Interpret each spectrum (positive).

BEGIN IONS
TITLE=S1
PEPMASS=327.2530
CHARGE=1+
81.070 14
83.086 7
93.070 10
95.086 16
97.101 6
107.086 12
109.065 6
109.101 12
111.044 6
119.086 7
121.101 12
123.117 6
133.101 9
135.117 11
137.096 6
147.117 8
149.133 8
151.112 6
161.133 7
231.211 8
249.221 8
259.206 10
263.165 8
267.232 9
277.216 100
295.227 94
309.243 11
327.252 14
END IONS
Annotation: C19H35O4+; most likely C19H34O4 as [M+H]+. No structure assigned. Class: Fatty Acyls. (p = 0.96). tR 10.7 min.
Possible structures for C19H34O4 [M+H]+ (probability): methyl 9,12-dioxooctadecanoate, CCCCCCC(=O)CCC(=O)CCCCCCCC(=O)OC (0.22); methyl 8,11-dioxooctadecanoate, CCCCCCCC(=O)CCC(=O)CCCCCCC(=O)OC (0.03); something else (0.75)
Peak assignments: 81.070: C6H9+; 83.086: C6H11+; 93.070: C7H9+; 95.086: C7H11+; 97.101: C7H13+; 107.086: C8H11+; 109.065: C7H9O+; 109.101: C8H13+; 111.044: C6H7O2+; 119.086: C9H11+; 121.101: C9H13+; 123.117: C9H15+; 133.101: C10H13+ (C9H22O4 lost); 135.117: C10H15+ (C9H20O4 lost); 137.096: C9H13O+ (C10H22O3 lost); 147.117: C11H15+ (C8H20O4 lost); 149.133: C11H17+ (C8H18O4 lost); 151.112: C10H15O+ (C9H20O3 lost); 161.133: C12H17+ (C7H18O4 lost); 231.211: C17H27+ (C2H8O4 lost); 249.221: C17H29O+ (C2H6O3 lost); 259.206: C18H27O+ (CH8O3 lost); 267.232: C17H31O2+ (C2H4O2 lost); 277.216: C18H29O2+ (CH6O2 lost); 295.227: C18H31O3+ (CH4O lost); 309.243: C19H33O3+ (H2O lost); 327.252: C19H35O4+ precursor

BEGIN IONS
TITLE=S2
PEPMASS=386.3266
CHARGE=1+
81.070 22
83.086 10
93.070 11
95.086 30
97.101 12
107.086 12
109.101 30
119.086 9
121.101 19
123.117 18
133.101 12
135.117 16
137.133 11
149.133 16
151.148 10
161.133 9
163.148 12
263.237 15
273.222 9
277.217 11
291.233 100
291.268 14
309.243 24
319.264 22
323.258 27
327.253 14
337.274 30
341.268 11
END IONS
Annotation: Composition C22H44NO4+; not identified further. (p = 0.99). tR 10.8 min.
Peak assignments: 81.070: C6H9+; 83.086: C6H11+; 93.070: C7H9+; 95.086: C7H11+; 97.101: C7H13+; 107.086: C8H11+; 109.101: C8H13+; 119.086: C9H11+; 121.101: C9H13+; 123.117: C9H15+; 133.101: C10H13+; 135.117: C10H15+; 137.133: C10H17+; 149.133: C11H17+; 151.148: C11H19+; 161.133: C12H17+; 163.148: C12H19+; 273.222: C19H29O+ (C3H15NO3 lost); 291.233: C19H31O2+ (C3H13NO2 lost); 291.268: C20H35O+ (C2H9NO3 lost); 309.243: C19H33O3+ (C3H11NO lost); 319.264: C21H35O2+ (CH9NO2 lost); 323.258: C20H35O3+ (C2H9NO lost); 327.253: C19H35O4+ (C3H9N lost); 337.274: C21H37O3+ (CH7NO lost)

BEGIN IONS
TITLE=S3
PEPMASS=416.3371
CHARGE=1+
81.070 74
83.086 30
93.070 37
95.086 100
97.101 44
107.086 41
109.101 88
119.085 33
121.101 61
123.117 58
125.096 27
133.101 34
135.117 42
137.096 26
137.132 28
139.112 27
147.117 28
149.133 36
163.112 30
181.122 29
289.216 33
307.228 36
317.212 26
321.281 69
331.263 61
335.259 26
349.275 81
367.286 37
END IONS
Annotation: C23H46NO5+; most likely C23H42O5 as [M+NH4]+. No structure assigned. (p = 0.96). tR 10.9 min.
Peak assignments: 81.070: C6H9+; 83.086: C6H11+; 93.070: C7H9+; 95.086: C7H11+; 97.101: C7H13+; 107.086: C8H11+; 109.101: C8H13+; 119.085: C9H11+; 121.101: C9H13+; 123.117: C9H15+; 125.096: C8H13O+; 133.101: C10H13+; 135.117: C10H15+; 137.096: C9H13O+; 137.132: C10H17+; 139.112: C9H15O+; 147.117: C11H15+; 149.133: C11H17+; 163.112: C11H15O+; 181.122: C11H17O2+; 331.263: C22H35O2+ (CH11NO3 lost); 335.259: C21H35O3+ (C2H11NO2 lost); 367.286: C22H39O4+ (CH7NO lost)

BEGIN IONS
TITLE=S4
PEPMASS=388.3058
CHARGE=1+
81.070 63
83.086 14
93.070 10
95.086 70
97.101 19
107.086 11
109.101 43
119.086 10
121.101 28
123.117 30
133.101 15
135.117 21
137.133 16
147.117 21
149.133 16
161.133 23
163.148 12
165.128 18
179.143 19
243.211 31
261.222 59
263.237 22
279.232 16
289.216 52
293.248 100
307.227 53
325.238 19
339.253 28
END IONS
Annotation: Composition C21H42NO5+; not identified further. (p = 1.00). tR 10.9 min.
Peak assignments: 81.070: C6H9+; 83.086: C6H11+; 93.070: C7H9+; 95.086: C7H11+; 97.101: C7H13+; 107.086: C8H11+; 109.101: C8H13+; 119.086: C9H11+; 121.101: C9H13+; 123.117: C9H15+; 133.101: C10H13+; 135.117: C10H15+; 137.133: C10H17+; 147.117: C11H15+; 149.133: C11H17+; 161.133: C12H17+; 163.148: C12H19+; 165.128: C11H17O+; 179.143: C12H19O+; 243.211: C18H27+ (C3H15NO5 lost); 261.222: C18H29O+ (C3H13NO4 lost); 263.237: C18H31O+ (C3H11NO4 lost); 279.232: C18H31O2+ (C3H11NO3 lost); 289.216: C19H29O2+ (C2H13NO3 lost); 293.248: C19H33O2+ (C2H9NO3 lost); 307.227: C19H31O3+ (C2H11NO2 lost); 325.238: C19H33O4+ (C2H9NO lost); 339.253: C20H35O4+ (CH7NO lost)

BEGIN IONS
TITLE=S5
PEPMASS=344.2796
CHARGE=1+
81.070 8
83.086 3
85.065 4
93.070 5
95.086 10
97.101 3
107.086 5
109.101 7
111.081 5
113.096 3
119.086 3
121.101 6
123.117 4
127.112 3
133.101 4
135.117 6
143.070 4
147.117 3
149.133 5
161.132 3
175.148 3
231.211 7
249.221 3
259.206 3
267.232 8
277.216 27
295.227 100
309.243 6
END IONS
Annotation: Composition C19H38NO4+; not identified further. Class: Fatty Acyls. (p = 1.00). tR 10.6 min.
Peak assignments: 81.070: C6H9+; 93.070: C7H9+; 95.086: C7H11+; 107.086: C8H11+; 109.101: C8H13+; 111.081: C7H11O+; 121.101: C9H13+; 133.101: C10H13+; 135.117: C10H15+; 149.133: C11H17+ (C8H21NO4 lost); 231.211: C17H27+ (C2H11NO4 lost); 267.232: C17H31O2+ (C2H7NO2 lost); 277.216: C18H29O2+ (CH9NO2 lost); 295.227: C18H31O3+ (CH7NO lost); 309.243: C19H33O3+ (H2O + NH3 lost)

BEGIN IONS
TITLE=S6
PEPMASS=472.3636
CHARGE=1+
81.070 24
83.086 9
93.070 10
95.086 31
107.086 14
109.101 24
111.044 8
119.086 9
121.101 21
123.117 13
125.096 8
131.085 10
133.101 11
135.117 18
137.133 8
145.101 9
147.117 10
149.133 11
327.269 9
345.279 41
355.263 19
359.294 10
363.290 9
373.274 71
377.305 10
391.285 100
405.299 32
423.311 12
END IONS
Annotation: Composition C26H50NO6+; not identified further. (p = 1.00). tR 11.0 min.
Peak assignments: 81.070: C6H9+; 83.086: C6H11+; 93.070: C7H9+; 95.086: C7H11+; 107.086: C8H11+; 109.101: C8H13+; 111.044: C6H7O2+; 119.086: C9H11+; 121.101: C9H13+; 123.117: C9H15+; 125.096: C8H13O+; 131.085: C10H11+; 133.101: C10H13+; 135.117: C10H15+; 137.133: C10H17+; 145.101: C11H13+; 147.117: C11H15+; 149.133: C11H17+; 327.269: C23H35O+ (C3H15NO5 lost); 345.279: C23H37O2+ (C3H13NO4 lost); 355.263: C24H35O2+ (C2H15NO4 lost); 359.294: C24H39O2+ (C2H11NO4 lost); 363.290: C23H39O3+ (C3H11NO3 lost); 373.274: C24H37O3+ (C2H13NO3 lost); 377.305: C24H41O3+ (C2H9NO3 lost); 391.285: C24H39O4+ (C2H11NO2 lost); 405.299: C25H41O4+ (CH9NO2 lost); 423.311: C25H43O5+ (CH7NO lost)

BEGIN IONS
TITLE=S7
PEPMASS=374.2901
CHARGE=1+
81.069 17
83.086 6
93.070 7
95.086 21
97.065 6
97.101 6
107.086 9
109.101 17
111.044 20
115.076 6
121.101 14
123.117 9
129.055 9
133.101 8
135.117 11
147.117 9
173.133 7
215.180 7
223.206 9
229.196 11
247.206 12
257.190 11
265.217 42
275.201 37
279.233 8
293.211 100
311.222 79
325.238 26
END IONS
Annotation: C20H40NO5+; most likely C20H36O5 as [M+NH4]+. No structure assigned. (p = 0.97). tR 10.9 min.
Peak assignments: 81.069: C6H9+; 83.086: C6H11+; 93.070: C7H9+; 95.086: C7H11+; 97.065: C6H9O+; 97.101: C7H13+; 107.086: C8H11+; 109.101: C8H13+; 111.044: C6H7O2+; 115.076: C6H11O2+; 121.101: C9H13+; 123.117: C9H15+; 129.055: C6H9O3+; 133.101: C10H13+; 135.117: C10H15+; 147.117: C11H15+; 173.133: C13H17+; 223.206: C15H27O+ (C5H13NO4 lost); 229.196: C17H25+ (C3H15NO5 lost); 247.206: C17H27O+ (C3H13NO4 lost); 257.190: C18H25O+ (C2H15NO4 lost); 265.217: C17H29O2+ (C3H11NO3 lost); 275.201: C18H27O2+ (C2H13NO3 lost); 279.233: C18H31O2+ (C2H9NO3 lost); 293.211: C18H29O3+ (C2H11NO2 lost); 311.222: C18H31O4+ (C2H9NO lost); 325.238: C19H33O4+ (CH7NO lost)

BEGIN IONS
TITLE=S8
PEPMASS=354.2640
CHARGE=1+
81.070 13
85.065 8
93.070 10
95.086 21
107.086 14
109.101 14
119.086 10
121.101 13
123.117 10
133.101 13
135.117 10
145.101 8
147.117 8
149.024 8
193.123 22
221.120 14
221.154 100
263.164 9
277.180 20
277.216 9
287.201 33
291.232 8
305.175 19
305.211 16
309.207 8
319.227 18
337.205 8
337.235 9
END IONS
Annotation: C20H36NO4+; most likely C20H32O4 as [M+NH4]+. No structure assigned. (p = 0.96). tR 10.6 min.
Peak assignments: 81.070: C6H9+; 85.065: C5H9O+; 93.070: C7H9+; 95.086: C7H11+; 107.086: C8H11+; 109.101: C8H13+; 119.086: C9H11+; 121.101: C9H13+; 123.117: C9H15+; 133.101: C10H13+; 135.117: C10H15+; 145.101: C11H13+; 147.117: C11H15+; 149.024: C8H5O3+; 193.123: C12H17O2+ (C8H19NO2 lost); 221.154: C14H21O2+ (C6H15NO2 lost); 277.180: C17H25O3+ (C3H11NO lost); 277.216: C18H29O2+ (C2H7NO2 lost); 287.201: C19H27O2+ (CH9NO2 lost); 291.232: C19H31O2+ (CH5NO2 lost); 305.211: C19H29O3+ (CH7NO lost); 309.207: C18H29O4+ (C2H7N lost); 319.227: C20H31O3+ (H2O + NH3 lost)

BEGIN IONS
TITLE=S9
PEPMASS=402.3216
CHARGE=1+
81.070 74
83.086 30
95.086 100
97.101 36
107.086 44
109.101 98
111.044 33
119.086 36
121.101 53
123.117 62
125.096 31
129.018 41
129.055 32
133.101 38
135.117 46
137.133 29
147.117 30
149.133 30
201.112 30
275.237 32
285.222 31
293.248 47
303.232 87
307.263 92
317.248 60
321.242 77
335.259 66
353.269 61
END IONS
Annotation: Composition C22H44NO5+; not identified further. (p = 1.00). tR 10.9 min.
Peak assignments: 81.070: C6H9+; 83.086: C6H11+; 95.086: C7H11+; 97.101: C7H13+; 107.086: C8H11+; 109.101: C8H13+; 111.044: C6H7O2+; 119.086: C9H11+; 121.101: C9H13+; 123.117: C9H15+; 125.096: C8H13O+; 129.018: C5H5O4+; 129.055: C6H9O3+; 133.101: C10H13+; 135.117: C10H15+; 137.133: C10H17+; 147.117: C11H15+; 149.133: C11H17+; 201.112: C10H17O4+; 275.237: C19H31O+ (C3H13NO4 lost); 285.222: C20H29O+ (C2H15NO4 lost); 293.248: C19H33O2+ (C3H11NO3 lost); 303.232: C20H31O2+ (C2H13NO3 lost); 307.263: C20H35O2+ (C2H9NO3 lost); 317.248: C21H33O2+ (CH11NO3 lost); 321.242: C20H33O3+ (C2H11NO2 lost); 335.259: C21H35O3+ (CH9NO2 lost); 353.269: C21H37O4+ (CH7NO lost)

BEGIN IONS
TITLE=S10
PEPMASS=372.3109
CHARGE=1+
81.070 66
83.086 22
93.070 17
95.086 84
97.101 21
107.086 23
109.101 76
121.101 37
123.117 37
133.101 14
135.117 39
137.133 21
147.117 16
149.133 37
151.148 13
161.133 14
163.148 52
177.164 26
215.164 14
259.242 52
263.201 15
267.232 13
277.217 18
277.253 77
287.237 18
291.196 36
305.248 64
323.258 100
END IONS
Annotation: C21H42NO4+; most likely C21H38O4 as [M+NH4]+. No structure assigned. (p = 0.99). tR 10.8 min.
Peak assignments: 81.070: C6H9+; 83.086: C6H11+; 93.070: C7H9+; 95.086: C7H11+; 97.101: C7H13+; 107.086: C8H11+; 109.101: C8H13+; 121.101: C9H13+; 123.117: C9H15+; 133.101: C10H13+; 135.117: C10H15+; 137.133: C10H17+; 147.117: C11H15+; 149.133: C11H17+; 151.148: C11H19+; 161.133: C12H17+; 163.148: C12H19+; 177.164: C13H21+ (C8H21NO4 lost); 215.164: C12H23O3+ (C9H19NO lost); 259.242: C19H31+ (C2H11NO4 lost); 267.232: C17H31O2+ (C4H11NO2 lost); 277.217: C18H29O2+ (C3H13NO2 lost); 277.253: C19H33O+ (C2H9NO3 lost); 287.237: C20H31O+ (CH11NO3 lost); 305.248: C20H33O2+ (CH9NO2 lost); 323.258: C20H35O3+ (CH7NO lost)

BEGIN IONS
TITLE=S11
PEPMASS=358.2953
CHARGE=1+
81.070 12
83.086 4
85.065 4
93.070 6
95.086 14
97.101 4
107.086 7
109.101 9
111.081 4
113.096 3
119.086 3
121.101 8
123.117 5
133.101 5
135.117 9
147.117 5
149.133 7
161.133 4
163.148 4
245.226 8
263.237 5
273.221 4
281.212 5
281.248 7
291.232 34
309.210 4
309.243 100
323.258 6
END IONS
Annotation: Composition C20H40NO4+; not identified further. (p = 1.00). tR 10.7 min.
Peak assignments: 81.070: C6H9+; 83.086: C6H11+; 93.070: C7H9+; 95.086: C7H11+; 97.101: C7H13+; 107.086: C8H11+; 109.101: C8H13+; 111.081: C7H11O+; 121.101: C9H13+; 123.117: C9H15+; 133.101: C10H13+; 135.117: C10H15+; 147.117: C11H15+; 149.133: C11H17+; 245.226: C18H29+ (C2H11NO4 lost); 263.237: C18H31O+ (C2H9NO3 lost); 273.221: C19H29O+ (CH11NO3 lost); 281.212: C17H29O3+ (C3H11NO lost); 281.248: C18H33O2+ (C2H7NO2 lost); 291.232: C19H31O2+ (CH9NO2 lost); 309.243: C19H33O3+ (CH7NO lost); 323.258: C20H35O3+ (H2O + NH3 lost)

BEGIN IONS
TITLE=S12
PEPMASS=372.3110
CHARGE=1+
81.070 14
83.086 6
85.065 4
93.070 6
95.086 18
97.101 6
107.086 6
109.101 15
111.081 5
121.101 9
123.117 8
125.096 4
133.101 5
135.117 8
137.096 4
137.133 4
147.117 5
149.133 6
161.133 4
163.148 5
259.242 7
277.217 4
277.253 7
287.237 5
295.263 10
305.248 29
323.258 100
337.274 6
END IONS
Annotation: Composition C21H42NO4+; not identified further. (p = 1.00). tR 10.9 min.
Peak assignments: 81.070: C6H9+; 83.086: C6H11+; 85.065: C5H9O+; 93.070: C7H9+; 95.086: C7H11+; 97.101: C7H13+; 107.086: C8H11+; 109.101: C8H13+; 111.081: C7H11O+; 121.101: C9H13+; 123.117: C9H15+; 133.101: C10H13+; 135.117: C10H15+; 147.117: C11H15+; 149.133: C11H17+; 161.133: C12H17+; 163.148: C12H19+; 259.242: C19H31+ (C2H11NO4 lost); 277.253: C19H33O+ (C2H9NO3 lost); 287.237: C20H31O+ (CH11NO3 lost); 295.263: C19H35O2+ (C2H7NO2 lost); 305.248: C20H33O2+ (CH9NO2 lost); 323.258: C20H35O3+ (CH7NO lost); 337.274: C21H37O3+ (H2O + NH3 lost)

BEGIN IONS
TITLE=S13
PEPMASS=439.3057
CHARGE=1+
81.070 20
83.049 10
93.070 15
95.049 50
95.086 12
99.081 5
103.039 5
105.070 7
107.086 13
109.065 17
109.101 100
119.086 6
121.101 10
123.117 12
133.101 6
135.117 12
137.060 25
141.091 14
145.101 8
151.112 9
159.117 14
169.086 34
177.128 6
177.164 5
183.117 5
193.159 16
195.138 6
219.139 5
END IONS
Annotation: Composition C25H43O6+; not identified further. (p = 0.99). tR 11.0 min.
Peak assignments: 81.070: C6H9+; 83.049: C5H7O+; 93.070: C7H9+; 95.049: C6H7O+; 95.086: C7H11+; 99.081: C6H11O+; 103.039: C4H7O3+; 105.070: C8H9+; 107.086: C8H11+; 109.065: C7H9O+; 109.101: C8H13+; 119.086: C9H11+; 121.101: C9H13+; 123.117: C9H15+; 133.101: C10H13+; 135.117: C10H15+; 137.060: C8H9O2+; 141.091: C8H13O2+; 145.101: C11H13+; 151.112: C10H15O+; 159.117: C12H15+; 169.086: C9H13O3+; 177.128: C12H17O+; 177.164: C13H21+; 183.117: C14H15+; 193.159: C13H21O+; 195.138: C12H19O2+; 219.139: C14H19O2+

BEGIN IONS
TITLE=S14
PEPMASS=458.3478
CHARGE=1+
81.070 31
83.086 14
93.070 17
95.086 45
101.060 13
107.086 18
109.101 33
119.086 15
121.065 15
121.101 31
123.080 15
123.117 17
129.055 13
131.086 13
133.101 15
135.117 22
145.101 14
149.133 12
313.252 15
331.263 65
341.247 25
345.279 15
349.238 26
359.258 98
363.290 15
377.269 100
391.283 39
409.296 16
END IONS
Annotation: C25H48NO6+; most likely C25H44O6 as [M+NH4]+. No structure assigned. (p = 0.98). tR 10.9 min.
Peak assignments: 81.070: C6H9+; 83.086: C6H11+; 93.070: C7H9+; 95.086: C7H11+; 101.060: C5H9O2+; 107.086: C8H11+; 109.101: C8H13+; 119.086: C9H11+; 121.065: C8H9O+; 121.101: C9H13+; 123.080: C8H11O+; 123.117: C9H15+; 129.055: C6H9O3+; 131.086: C10H11+; 133.101: C10H13+; 135.117: C10H15+; 145.101: C11H13+; 149.133: C11H17+; 331.263: C22H35O2+ (C3H13NO4 lost); 341.247: C23H33O2+ (C2H15NO4 lost); 345.279: C23H37O2+ (C2H11NO4 lost); 359.258: C23H35O3+ (C2H13NO3 lost); 363.290: C23H39O3+ (C2H9NO3 lost); 377.269: C23H37O4+ (C2H11NO2 lost); 409.296: C24H41O5+ (CH7NO lost)

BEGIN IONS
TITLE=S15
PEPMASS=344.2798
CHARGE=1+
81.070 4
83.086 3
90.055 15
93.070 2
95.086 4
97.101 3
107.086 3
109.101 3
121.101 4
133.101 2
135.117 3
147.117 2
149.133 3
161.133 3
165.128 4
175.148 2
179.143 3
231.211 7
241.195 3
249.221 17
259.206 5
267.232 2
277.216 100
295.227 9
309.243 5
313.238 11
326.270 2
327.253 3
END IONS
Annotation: Composition C19H38NO4+; not identified further. (p = 1.00). tR 10.8 min.
Peak assignments: 95.086: C7H11+; 231.211: C17H27+ (C2H11NO4 lost); 249.221: C17H29O+ (C2H9NO3 lost); 259.206: C18H27O+ (CH11NO3 lost); 277.216: C18H29O2+ (CH9NO2 lost); 295.227: C18H31O3+ (CH7NO lost); 309.243: C19H33O3+ (H2O + NH3 lost); 313.238: C18H33O4+ (CH5N lost)

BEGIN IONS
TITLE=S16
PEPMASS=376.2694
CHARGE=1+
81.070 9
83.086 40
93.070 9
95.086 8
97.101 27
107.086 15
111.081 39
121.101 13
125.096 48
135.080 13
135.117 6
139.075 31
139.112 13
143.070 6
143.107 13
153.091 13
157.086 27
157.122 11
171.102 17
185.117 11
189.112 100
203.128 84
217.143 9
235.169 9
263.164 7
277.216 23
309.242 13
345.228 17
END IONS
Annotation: Composition C19H38NO6+; not identified further. (p = 1.00). tR 10.6 min.
Peak assignments: 81.070: C6H9+; 83.086: C6H11+; 93.070: C7H9+; 95.086: C7H11+; 97.101: C7H13+; 107.086: C8H11+; 111.081: C7H11O+; 121.101: C9H13+; 125.096: C8H13O+; 135.080: C9H11O+; 135.117: C10H15+; 139.075: C8H11O2+; 139.112: C9H15O+; 143.070: C7H11O3+; 143.107: C8H15O2+; 153.091: C9H13O2+; 157.086: C8H13O3+; 157.122: C9H17O2+; 171.102: C9H15O3+; 185.117: C10H17O3+ (C9H21NO3 lost); 189.112: C9H17O4+ (C10H21NO2 lost); 203.128: C10H19O4+ (C9H19NO2 lost); 217.143: C11H21O4+ (C8H17NO2 lost); 263.164: C16H23O3+ (C3H15NO3 lost); 277.216: C18H29O2+ (CH9NO4 lost); 345.228: C18H33O6+ (CH5N lost)

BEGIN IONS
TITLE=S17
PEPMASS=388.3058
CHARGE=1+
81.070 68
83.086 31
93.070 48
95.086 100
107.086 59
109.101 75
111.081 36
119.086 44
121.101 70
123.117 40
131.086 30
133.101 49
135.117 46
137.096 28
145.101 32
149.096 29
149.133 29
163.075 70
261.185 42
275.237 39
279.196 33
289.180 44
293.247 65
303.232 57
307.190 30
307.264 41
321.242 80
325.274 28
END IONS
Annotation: C21H42NO5+; most likely C21H38O5 as [M+NH4]+. No structure assigned. (p = 0.96). tR 10.5 min.
Peak assignments: 81.070: C6H9+; 83.086: C6H11+; 93.070: C7H9+; 95.086: C7H11+; 107.086: C8H11+; 109.101: C8H13+; 111.081: C7H11O+; 119.086: C9H11+; 121.101: C9H13+; 123.117: C9H15+; 131.086: C10H11+; 133.101: C10H13+; 135.117: C10H15+; 137.096: C9H13O+; 145.101: C11H13+; 149.096: C10H13O+; 149.133: C11H17+; 163.075: C10H11O2+; 275.237: C19H31O+ (C2H11NO4 lost); 293.247: C19H33O2+ (C2H9NO3 lost); 303.232: C20H31O2+ (CH11NO3 lost); 307.264: C20H35O2+ (CH7NO3 lost); 321.242: C20H33O3+ (CH9NO2 lost); 325.274: C20H37O3+ (CH5NO2 lost)

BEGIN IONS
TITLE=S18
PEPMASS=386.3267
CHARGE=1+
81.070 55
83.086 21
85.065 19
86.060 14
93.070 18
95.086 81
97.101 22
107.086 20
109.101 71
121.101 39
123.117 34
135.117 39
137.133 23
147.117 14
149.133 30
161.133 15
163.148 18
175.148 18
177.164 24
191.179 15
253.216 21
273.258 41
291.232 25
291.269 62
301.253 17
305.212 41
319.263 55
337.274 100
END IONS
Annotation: C22H44NO4+; most likely C22H40O4 as [M+NH4]+. No structure assigned. Class: Fatty Acyls. (p = 0.99). tR 10.9 min.
Peak assignments: 81.070: C6H9+; 83.086: C6H11+; 85.065: C5H9O+; 93.070: C7H9+; 95.086: C7H11+; 97.101: C7H13+; 107.086: C8H11+; 109.101: C8H13+; 121.101: C9H13+; 123.117: C9H15+; 135.117: C10H15+; 137.133: C10H17+; 147.117: C11H15+; 149.133: C11H17+; 161.133: C12H17+; 163.148: C12H19+; 175.148: C13H19+; 177.164: C13H21+; 191.179: C14H23+ (C8H21NO4 lost); 253.216: C16H29O2+ (C6H15NO2 lost); 273.258: C20H33+ (C2H11NO4 lost); 291.232: C19H31O2+ (C3H13NO2 lost); 291.269: C20H35O+ (C2H9NO3 lost); 301.253: C21H33O+ (CH11NO3 lost); 319.263: C21H35O2+ (CH9NO2 lost); 337.274: C21H37O3+ (CH7NO lost)

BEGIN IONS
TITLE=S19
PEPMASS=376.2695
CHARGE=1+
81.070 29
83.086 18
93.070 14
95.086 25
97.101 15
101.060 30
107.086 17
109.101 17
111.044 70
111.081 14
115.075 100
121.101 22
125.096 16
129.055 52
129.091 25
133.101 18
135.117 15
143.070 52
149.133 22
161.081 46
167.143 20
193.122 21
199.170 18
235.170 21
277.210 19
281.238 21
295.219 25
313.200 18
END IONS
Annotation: C19H38NO6+; most likely C19H34O6 as [M+NH4]+. No structure assigned. (p = 0.95). tR 10.7 min.
Peak assignments: 81.070: C6H9+; 83.086: C6H11+; 93.070: C7H9+; 95.086: C7H11+; 97.101: C7H13+; 101.060: C5H9O2+; 107.086: C8H11+; 109.101: C8H13+; 111.044: C6H7O2+; 111.081: C7H11O+; 115.075: C6H11O2+; 121.101: C9H13+; 125.096: C8H13O+; 129.055: C6H9O3+; 129.091: C7H13O2+; 133.101: C10H13+; 135.117: C10H15+; 143.070: C7H11O3+; 149.133: C11H17+; 161.081: C7H13O4+; 167.143: C11H19O+; 193.122: C12H17O2+ (C7H21NO4 lost); 199.170: C12H23O2+ (C7H15NO4 lost); 313.200: C17H29O5+ (C2H9NO lost)

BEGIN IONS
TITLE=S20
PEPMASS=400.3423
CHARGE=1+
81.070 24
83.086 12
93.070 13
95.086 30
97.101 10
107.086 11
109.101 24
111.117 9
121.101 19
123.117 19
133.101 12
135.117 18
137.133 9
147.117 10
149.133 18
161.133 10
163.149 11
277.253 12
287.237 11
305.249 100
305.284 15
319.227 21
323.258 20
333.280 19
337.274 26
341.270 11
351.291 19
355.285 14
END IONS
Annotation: C23H46NO4+; most likely C23H42O4 as [M+NH4]+. No structure assigned. (p = 0.93). tR 11.0 min.
Peak assignments: 81.070: C6H9+; 83.086: C6H11+; 93.070: C7H9+; 95.086: C7H11+; 97.101: C7H13+; 107.086: C8H11+; 109.101: C8H13+; 111.117: C8H15+; 121.101: C9H13+; 123.117: C9H15+; 133.101: C10H13+; 135.117: C10H15+; 137.133: C10H17+; 147.117: C11H15+; 149.133: C11H17+; 161.133: C12H17+; 163.149: C12H19+; 287.237: C20H31O+ (C3H15NO3 lost); 305.249: C20H33O2+ (C3H13NO2 lost); 305.284: C21H37O+ (C2H9NO3 lost); 323.258: C20H35O3+ (C3H11NO lost); 333.280: C22H37O2+ (CH9NO2 lost); 337.274: C21H37O3+ (C2H9NO lost); 351.291: C22H39O3+ (CH7NO lost); 355.285: C21H39O4+ (C2H7N lost)

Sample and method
MS platform: Q Exactive
Study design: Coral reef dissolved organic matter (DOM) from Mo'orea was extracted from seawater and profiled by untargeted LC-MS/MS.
Run type: standard
Method: Q Exactive LC-MS/MS, PPL extract
Data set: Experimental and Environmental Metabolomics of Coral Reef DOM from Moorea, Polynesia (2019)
